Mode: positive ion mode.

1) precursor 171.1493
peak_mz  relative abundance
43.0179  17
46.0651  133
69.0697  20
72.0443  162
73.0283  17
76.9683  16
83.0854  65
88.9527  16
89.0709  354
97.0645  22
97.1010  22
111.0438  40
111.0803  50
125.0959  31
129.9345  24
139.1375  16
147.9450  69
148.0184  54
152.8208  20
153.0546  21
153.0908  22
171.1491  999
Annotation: Ion C9H19N2O+, likely [M+H]+ of C9H18N2O; structure open. Confidence 0.98. Retention 0.3 min.
Fragment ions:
  m/z 43.0179 C2H3O+
  m/z 46.0651 C2H8N+
  m/z 69.0697 C5H9+
  m/z 72.0443 C3H6NO+ (C6H13N lost)
  m/z 83.0854 C6H11+ (C3H8N2O lost)
  m/z 89.0709 C3H9N2O+ (C6H10 lost)
  m/z 97.0645 C6H9O+ (C3H10N2 lost)
  m/z 97.1010 C7H13+ (C2H6N2O lost)
  m/z 111.0803 C7H11O+ (C2H8N2 lost)
  m/z 125.0959 C8H13O+ (CH6N2 lost)
  m/z 171.1491 C9H19N2O+ (precursor)
Structure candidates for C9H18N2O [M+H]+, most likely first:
  0.44 3-Cyclohexyl-1,1-dimethylurea, CN(C)C(=O)NC1CCCCC1
  0.56 none of these

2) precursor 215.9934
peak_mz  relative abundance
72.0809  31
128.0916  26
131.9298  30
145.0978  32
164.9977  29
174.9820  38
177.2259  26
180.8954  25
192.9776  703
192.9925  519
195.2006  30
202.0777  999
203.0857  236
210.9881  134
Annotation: No confident match or formula. Retention 0.5 min.

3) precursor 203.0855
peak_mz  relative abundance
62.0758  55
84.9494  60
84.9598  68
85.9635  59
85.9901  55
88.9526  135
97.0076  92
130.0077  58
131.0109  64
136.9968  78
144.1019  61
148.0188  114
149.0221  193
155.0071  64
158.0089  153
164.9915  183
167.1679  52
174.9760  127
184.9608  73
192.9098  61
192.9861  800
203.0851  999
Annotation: Unassigned. Retention 0.5 min.

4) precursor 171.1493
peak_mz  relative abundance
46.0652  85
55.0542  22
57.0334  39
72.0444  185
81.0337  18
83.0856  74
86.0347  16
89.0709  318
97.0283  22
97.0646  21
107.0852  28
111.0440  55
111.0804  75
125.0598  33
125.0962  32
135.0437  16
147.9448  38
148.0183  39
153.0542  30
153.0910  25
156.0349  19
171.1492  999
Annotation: Ion C9H19N2O+, likely [M+H]+ of C9H18N2O; structure open. Confidence 0.96. Retention 0.6 min.
Fragment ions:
  m/z 46.0652 C2H8N+
  m/z 55.0542 C4H7+
  m/z 57.0334 C3H5O+
  m/z 72.0444 C3H6NO+ (C6H13N lost)
  m/z 81.0337 C5H5O+ (C4H14N2 lost)
  m/z 83.0856 C6H11+ (C3H8N2O lost)
  m/z 89.0709 C3H9N2O+ (C6H10 lost)
  m/z 97.0646 C6H9O+ (C3H10N2 lost)
  m/z 107.0852 C8H11+ (CH8N2O lost)
  m/z 111.0804 C7H11O+ (C2H8N2 lost)
  m/z 125.0962 C8H13O+ (CH6N2 lost)
  m/z 171.1492 C9H19N2O+ (precursor)
Structure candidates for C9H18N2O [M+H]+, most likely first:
  0.44 3-Cyclohexyl-1,1-dimethylurea, CN(C)C(=O)NC1CCCCC1
  0.56 none of these

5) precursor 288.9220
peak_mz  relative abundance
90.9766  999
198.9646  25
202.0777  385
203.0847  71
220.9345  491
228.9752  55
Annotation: Unassigned. Retention 0.5 min.

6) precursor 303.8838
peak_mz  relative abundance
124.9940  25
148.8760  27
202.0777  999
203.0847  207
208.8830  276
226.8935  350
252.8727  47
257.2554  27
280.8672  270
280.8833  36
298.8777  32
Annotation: No confident match or formula. Retention 0.2 min.

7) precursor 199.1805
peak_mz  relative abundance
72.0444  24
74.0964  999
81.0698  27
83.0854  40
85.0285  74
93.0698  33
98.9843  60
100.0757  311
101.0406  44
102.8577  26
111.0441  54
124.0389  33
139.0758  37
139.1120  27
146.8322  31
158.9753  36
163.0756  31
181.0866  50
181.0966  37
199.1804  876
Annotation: Ion C11H23N2O+, likely [M+H]+ of C11H22N2O; structure open. Confidence 0.93. Retention 0.6 min.
Fragment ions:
  m/z 74.0964 C4H12N+
  m/z 83.0854 C6H11+
  m/z 100.0757 C5H10NO+ (C6H13N lost)
  m/z 199.1804 C11H23N2O+ (precursor)
Structure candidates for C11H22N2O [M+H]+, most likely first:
  0.24 3-cyclohexyl-1,1-diethylurea, CCN(CC)C(=O)NC1CCCCC1
  0.06 3-(cyclopentylmethyl)-1,1-diethylurea, CCN(CC)C(=O)NCC1CCCC1
  0.70 none of these

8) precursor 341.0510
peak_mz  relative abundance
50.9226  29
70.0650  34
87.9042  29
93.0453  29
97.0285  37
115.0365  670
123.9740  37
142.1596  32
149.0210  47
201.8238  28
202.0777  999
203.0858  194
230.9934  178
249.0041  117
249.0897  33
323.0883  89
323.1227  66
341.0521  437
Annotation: Unknown. Retention 0.6 min.

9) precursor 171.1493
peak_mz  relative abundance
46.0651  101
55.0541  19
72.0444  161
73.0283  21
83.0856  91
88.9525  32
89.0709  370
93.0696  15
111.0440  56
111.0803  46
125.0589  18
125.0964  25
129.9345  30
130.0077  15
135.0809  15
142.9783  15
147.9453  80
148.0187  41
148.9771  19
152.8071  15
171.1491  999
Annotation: Ion C9H19N2O+, likely [M+H]+ of C9H18N2O; structure open. Confidence 0.98. Retention 0.2 min.
Fragment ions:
  m/z 46.0651 C2H8N+
  m/z 55.0541 C4H7+
  m/z 72.0444 C3H6NO+ (C6H13N lost)
  m/z 83.0856 C6H11+ (C3H8N2O lost)
  m/z 89.0709 C3H9N2O+ (C6H10 lost)
  m/z 93.0696 C7H9+ (C2H10N2O lost)
  m/z 111.0803 C7H11O+ (C2H8N2 lost)
  m/z 125.0964 C8H13O+ (CH6N2 lost)
  m/z 171.1491 C9H19N2O+ (precursor)
Structure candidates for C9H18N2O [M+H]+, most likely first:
  0.45 3-Cyclohexyl-1,1-dimethylurea, CN(C)C(=O)NC1CCCCC1
  0.55 none of these

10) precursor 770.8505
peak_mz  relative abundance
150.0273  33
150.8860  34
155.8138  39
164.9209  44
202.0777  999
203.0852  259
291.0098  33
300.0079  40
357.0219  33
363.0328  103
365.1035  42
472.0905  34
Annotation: No annotation. Retention 0.5 min.

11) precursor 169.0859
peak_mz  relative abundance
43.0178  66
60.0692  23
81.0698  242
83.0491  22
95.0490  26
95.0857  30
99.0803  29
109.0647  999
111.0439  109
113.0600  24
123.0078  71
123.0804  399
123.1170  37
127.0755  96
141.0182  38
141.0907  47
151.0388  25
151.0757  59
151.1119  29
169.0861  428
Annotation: Ion C9H13O3+, likely [M+H]+ of C9H12O3; structure open. Confidence 0.83. Retention 0.6 min.
Fragment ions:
  m/z 43.0178 C2H3O+
  m/z 81.0698 C6H9+ (C3H4O3 lost)
  m/z 109.0647 C7H9O+ (C2H4O2 lost)
  m/z 111.0439 C6H7O2+ (C3H6O lost)
  m/z 127.0755 C7H11O2+ (C2H2O lost)
  m/z 141.0907 C8H13O2+ (CO lost)
  m/z 151.0757 C9H11O2+ (H2O lost)
  m/z 169.0861 C9H13O3+ (precursor)
Structure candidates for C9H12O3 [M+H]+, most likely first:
  0.27 3-methyl-2-(3-oxobutyl)-2H-furan-5-one, CC(=O)CCC1OC(=O)C=C1C
  0.14 3,5-dimethyl-5-(2-oxopropyl)furan-2-one, CC(=O)CC1(C)C=C(C)C(=O)O1
  0.05 CC(=O)CCC1=C(C)COC1=O (in silico)
  0.54 none of these

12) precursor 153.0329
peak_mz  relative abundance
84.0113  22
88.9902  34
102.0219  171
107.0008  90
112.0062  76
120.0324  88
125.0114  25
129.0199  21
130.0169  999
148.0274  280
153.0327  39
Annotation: Unassigned. Retention 0.4 min.

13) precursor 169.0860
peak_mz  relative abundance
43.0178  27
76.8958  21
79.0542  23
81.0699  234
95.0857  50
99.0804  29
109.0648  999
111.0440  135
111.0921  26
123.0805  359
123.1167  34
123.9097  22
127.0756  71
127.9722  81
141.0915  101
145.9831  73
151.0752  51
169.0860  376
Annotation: Ion C9H13O3+, likely [M+H]+ of C9H12O3; structure open. Confidence 0.82. Retention 0.1 min.
Fragment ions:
  m/z 81.0699 C6H9+ (C3H4O3 lost)
  m/z 95.0857 C7H11+ (C2H2O3 lost)
  m/z 109.0648 C7H9O+ (C2H4O2 lost)
  m/z 111.0440 C6H7O2+ (C3H6O lost)
  m/z 127.0756 C7H11O2+ (C2H2O lost)
  m/z 141.0915 C8H13O2+ (CO lost)
  m/z 151.0752 C9H11O2+ (H2O lost)
  m/z 169.0860 C9H13O3+ (precursor)
Structure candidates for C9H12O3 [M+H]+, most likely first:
  0.14 3-methyl-2-(3-oxobutyl)-2H-furan-5-one, CC(=O)CCC1OC(=O)C=C1C
  0.14 3,5-dimethyl-5-(2-oxopropyl)furan-2-one, CC(=O)CC1(C)C=C(C)C(=O)O1
  0.05 CC(=O)CCC1=C(C)COC1=O (in silico)
  0.67 none of these

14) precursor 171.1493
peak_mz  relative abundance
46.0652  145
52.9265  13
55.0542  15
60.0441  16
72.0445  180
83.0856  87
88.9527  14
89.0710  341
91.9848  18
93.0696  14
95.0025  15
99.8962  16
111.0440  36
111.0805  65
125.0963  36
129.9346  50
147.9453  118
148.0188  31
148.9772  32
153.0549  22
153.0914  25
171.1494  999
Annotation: Ion C9H19N2O+, likely [M+H]+ of C9H18N2O; structure open. Confidence 0.98. Retention 0.1 min.
Fragment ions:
  m/z 46.0652 C2H8N+
  m/z 55.0542 C4H7+
  m/z 60.0441 C2H6NO+
  m/z 72.0445 C3H6NO+ (C6H13N lost)
  m/z 83.0856 C6H11+ (C3H8N2O lost)
  m/z 89.0710 C3H9N2O+ (C6H10 lost)
  m/z 93.0696 C7H9+ (C2H10N2O lost)
  m/z 111.0805 C7H11O+ (C2H8N2 lost)
  m/z 125.0963 C8H13O+ (CH6N2 lost)
  m/z 171.1494 C9H19N2O+ (precursor)
Structure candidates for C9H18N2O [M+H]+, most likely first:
  0.45 3-Cyclohexyl-1,1-dimethylurea, CN(C)C(=O)NC1CCCCC1
  0.55 none of these

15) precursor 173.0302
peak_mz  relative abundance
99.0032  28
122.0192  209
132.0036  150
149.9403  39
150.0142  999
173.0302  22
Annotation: No confident match or formula. Retention 0.5 min.

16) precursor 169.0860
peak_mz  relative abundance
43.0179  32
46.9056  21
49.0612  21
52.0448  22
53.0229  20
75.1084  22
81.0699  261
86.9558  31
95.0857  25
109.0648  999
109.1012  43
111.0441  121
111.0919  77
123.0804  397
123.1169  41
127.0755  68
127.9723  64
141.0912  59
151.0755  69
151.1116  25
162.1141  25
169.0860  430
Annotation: Ion C9H13O3+, likely [M+H]+ of C9H12O3; structure open. Confidence 0.82. Retention 0.2 min.
Fragment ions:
  m/z 81.0699 C6H9+ (C3H4O3 lost)
  m/z 109.0648 C7H9O+ (C2H4O2 lost)
  m/z 111.0441 C6H7O2+ (C3H6O lost)
  m/z 127.0755 C7H11O2+ (C2H2O lost)
  m/z 141.0912 C8H13O2+ (CO lost)
  m/z 151.0755 C9H11O2+ (H2O lost)
  m/z 169.0860 C9H13O3+ (precursor)
Structure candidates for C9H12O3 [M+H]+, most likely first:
  0.14 3-methyl-2-(3-oxobutyl)-2H-furan-5-one, CC(=O)CCC1OC(=O)C=C1C
  0.14 3,5-dimethyl-5-(2-oxopropyl)furan-2-one, CC(=O)CC1(C)C=C(C)C(=O)O1
  0.05 CC(=O)CCC1=C(C)COC1=O (in silico)
  0.67 none of these

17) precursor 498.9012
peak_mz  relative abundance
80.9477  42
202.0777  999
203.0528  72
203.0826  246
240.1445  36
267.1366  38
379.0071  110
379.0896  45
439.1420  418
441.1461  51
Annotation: No annotation. Retention 0.5 min.

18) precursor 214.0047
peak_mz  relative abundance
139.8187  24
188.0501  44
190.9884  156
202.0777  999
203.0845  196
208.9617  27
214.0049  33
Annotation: No confident match or formula. Retention 0.5 min.

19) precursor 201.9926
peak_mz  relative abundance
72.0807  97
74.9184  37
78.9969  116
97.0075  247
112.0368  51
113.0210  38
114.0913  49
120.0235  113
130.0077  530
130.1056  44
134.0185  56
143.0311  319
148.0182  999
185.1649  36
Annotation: No annotation. Retention 0.5 min.

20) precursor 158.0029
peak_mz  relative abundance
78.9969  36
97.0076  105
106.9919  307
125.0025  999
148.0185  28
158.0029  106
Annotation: Unknown. Retention 0.2 min.

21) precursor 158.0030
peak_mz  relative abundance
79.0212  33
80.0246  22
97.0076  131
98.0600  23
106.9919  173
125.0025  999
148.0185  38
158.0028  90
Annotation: Unassigned. Retention 0.6 min.

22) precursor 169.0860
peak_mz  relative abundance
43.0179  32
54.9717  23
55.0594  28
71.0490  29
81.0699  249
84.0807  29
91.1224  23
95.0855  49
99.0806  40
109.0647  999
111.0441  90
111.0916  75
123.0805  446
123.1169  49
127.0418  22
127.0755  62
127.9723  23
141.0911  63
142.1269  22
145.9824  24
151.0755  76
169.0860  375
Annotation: Ion C9H13O3+, likely [M+H]+ of C9H12O3; structure open. Confidence 0.82. Retention 0.3 min.
Fragment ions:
  m/z 81.0699 C6H9+ (C3H4O3 lost)
  m/z 95.0855 C7H11+ (C2H2O3 lost)
  m/z 109.0647 C7H9O+ (C2H4O2 lost)
  m/z 111.0441 C6H7O2+ (C3H6O lost)
  m/z 127.0755 C7H11O2+ (C2H2O lost)
  m/z 141.0911 C8H13O2+ (CO lost)
  m/z 151.0755 C9H11O2+ (H2O lost)
  m/z 169.0860 C9H13O3+ (precursor)
Structure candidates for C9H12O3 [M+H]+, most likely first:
  0.14 3-methyl-2-(3-oxobutyl)-2H-furan-5-one, CC(=O)CCC1OC(=O)C=C1C
  0.14 3,5-dimethyl-5-(2-oxopropyl)furan-2-one, CC(=O)CC1(C)C=C(C)C(=O)O1
  0.05 CC(=O)CCC1=C(C)COC1=O (in silico)
  0.67 none of these

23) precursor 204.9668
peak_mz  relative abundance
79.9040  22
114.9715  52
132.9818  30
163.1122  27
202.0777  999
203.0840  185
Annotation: No confident match or formula. Retention 0.3 min.

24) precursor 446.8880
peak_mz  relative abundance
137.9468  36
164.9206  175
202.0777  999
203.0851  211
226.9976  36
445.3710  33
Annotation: Unassigned. Retention 0.5 min.

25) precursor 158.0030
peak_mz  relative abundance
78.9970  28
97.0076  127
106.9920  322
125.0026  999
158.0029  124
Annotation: No confident match or formula. Retention 0.4 min.

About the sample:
Listed for the study as a whole: Synechococcus, environmental samples
Mass spectrometer: Orbitrap Exploris 480
Method: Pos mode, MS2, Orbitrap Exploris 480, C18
Material: DOM extract with high algal extract (45 ug)
Project: DOM Interlab Ring Trial LCMS - Lab 26
